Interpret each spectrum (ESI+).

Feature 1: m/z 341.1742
299.200 2 | 281.153 4 | 257.153 3 | 219.101 45 C13H15O3+ (C8H10O lost) | 201.091 2 | 191.106 100 C12H15O2+ (C9H10O2 lost) | 191.075 2 | 191.065 2 | 177.091 69 C11H13O2+ (C10H12O2 lost) | 165.090 2 | 163.075 7 C10H11O2+ (C11H14O2 lost) | 149.059 66 C9H9O2+ (C12H16O2 lost) | 121.028 11 C7H5O2+ | 105.070 9 C8H9+.
Interpretation: Ion formula C21H25O4+; adduct and structure open. Likely class: Organooxygen compounds. Retention 11.1 min.

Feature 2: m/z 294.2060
294.210 8 | 277.215 2 | 277.177 2 | 276.231 3 | 221.117 100 C13H17O3+ (C4H11N lost) | 219.138 1 | 217.160 1 | 203.106 39 | 179.105 1 | 175.112 4 | 165.053 3 | 161.096 15 C11H13O+ (C6H15NO2 lost) | 121.102 1.
Interpretation: Ion formula C17H28NO3+; adduct and structure open. Likely class: Benzene and substituted derivatives. Retention 11.3 min.

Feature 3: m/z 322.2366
305.220 29 | 304.227 100 C19H30NO2+ (H2O lost) | 303.255 22 | 294.331 10 | 290.265 13 | 287.174 5 | 286.317 15 | 280.241 7 | 277.229 6 | 276.191 6 | 264.305 15 | 262.189 8 | 196.122 10 | 109.093 7.
Interpretation: Ion formula C19H32NO3+; adduct and structure open. Retention 12.0 min.

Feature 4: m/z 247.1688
247.169 100 precursor | 229.158 19 C16H21O+ (H2O lost) | 203.143 8 C14H19O+ (C2H4O lost) | 201.127 10 C14H17O+ (C2H6O lost) | 191.106 32 C12H15O2+ (C4H8 lost) | 177.091 66 C11H13O2+ (C5H10 lost) | 175.112 5 C12H15O+ (C4H8O lost) | 173.096 5 C12H13O+ (C4H10O lost) | 163.112 5 C11H15O+ (C5H8O lost) | 163.075 10 C10H11O2+ (C6H12 lost) | 149.096 9 C10H13O+ (C6H10O lost) | 149.059 14 C9H9O2+ (C7H14 lost) | 135.080 7 C9H11O+ (C7H12O lost) | 125.096 6 C8H13O+ (C8H10O lost).
Interpretation: Ion formula C16H23O2+; adduct and structure open. Retention 12.2 min.

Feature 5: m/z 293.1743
293.174 100 precursor | 275.237 1 | 275.201 2 | 275.163 1 C17H23O3+ (H2O lost) | 265.179 1 C16H25O3+ (CO lost) | 247.169 1 C16H23O2+ (CH2O2 lost) | 237.112 2 C13H17O4+ (C4H8 lost) | 233.154 2 C15H21O2+ (C2H4O2 lost) | 149.060 21 C9H9O2+ (C8H16O2 lost) | 139.111 1 C9H15O+ (C8H10O3 lost) | 123.117 1 C9H15+ (C8H10O4 lost) | 123.080 1 C8H11O+ (C9H14O3 lost) | 121.101 1 C9H13+ (C8H12O4 lost) | 109.101 7 C8H13+ (C9H12O4 lost).
Interpretation: Ion formula C17H25O4+; adduct and structure open. Retention 12.2 min.

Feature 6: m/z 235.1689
235.169 100 precursor | 217.158 7 C15H21O+ (H2O lost) | 207.174 5 C14H23O+ (CO lost) | 193.122 5 C12H17O2+ (C3H6 lost) | 189.163 3 C14H21+ (CH2O2 lost) | 179.106 14 C11H15O2+ (C4H8 lost) | 175.111 5 C12H15O+ (C3H8O lost) | 165.091 22 C10H13O2+ (C5H10 lost) | 161.096 7 C11H13O+ (C4H10O lost) | 151.075 15 C9H11O2+ (C6H12 lost) | 149.059 3 C9H9O2+ (C6H14 lost) | 137.060 6 C8H9O2+ (C7H14 lost) | 123.044 5 C7H7O2+ (C8H16 lost) | 97.101 8 C7H13+ (C8H10O2 lost).
Interpretation: Likely formula C15H22O2 ([M+H]+, ion C15H23O2+). Retention 12.5 min.

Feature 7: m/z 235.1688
235.169 100 precursor | 217.158 15 C15H21O+ (H2O lost) | 207.174 15 C14H23O+ (CO lost) | 193.122 16 C12H17O2+ (C3H6 lost) | 189.163 9 C14H21+ (CH2O2 lost) | 179.106 33 C11H15O2+ (C4H8 lost) | 175.111 10 C12H15O+ (C3H8O lost) | 165.091 48 C10H13O2+ (C5H10 lost) | 161.096 15 C11H13O+ (C4H10O lost) | 151.075 45 C9H11O2+ (C6H12 lost) | 147.080 8 C10H11O+ (C5H12O lost) | 137.060 24 C8H9O2+ (C7H14 lost) | 123.044 19 C7H7O2+ (C8H16 lost) | 97.101 14 C7H13+ (C8H10O2 lost).
Interpretation: Ion formula C15H23O2+; adduct and structure open. Retention 13.8 min.

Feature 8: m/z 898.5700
277.216 25 C18H29O2+ | 259.205 3 | 235.117 3 | 233.190 24 C16H25O+ | 209.117 2 | 191.105 2 | 165.091 7 C10H13O2+ | 149.096 3 | 147.080 7 C10H11O+ | 147.065 9 C6H11O4+ | 133.086 8 C6H13O3+ | 121.065 8 C8H9O+ | 117.091 2 | 103.039 100 C4H7O3+.
Interpretation: Likely formula C44H80O17 ([M+NH4]+, ion C44H84NO17+). Retention 13.8 min.
Ranked candidates for C44H80O17 [M+NH4]+: CCCCCCCCc1ccc(OCCOCCOCCOCCOCCOCCOCCOCCOCCOCCOCCOCCOCCOCCOCC(=O)O)cc1 0.23 | CC(C)(C)CC(C)(C)c1ccc(OCCOCCOCCOCCOCCOCCOCCOCCOCCOCCOCCOCCOCCOCCOCC(=O)O)cc1 (in silico) 0.09 | something else 0.68

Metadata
Organism: Homo sapiens
Acquired on: LTQ Orbitrap Velos
Treatment: mock infection (control)
Material: primary lung fibroblasts
Method: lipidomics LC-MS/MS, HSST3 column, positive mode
Time: 48 h
Data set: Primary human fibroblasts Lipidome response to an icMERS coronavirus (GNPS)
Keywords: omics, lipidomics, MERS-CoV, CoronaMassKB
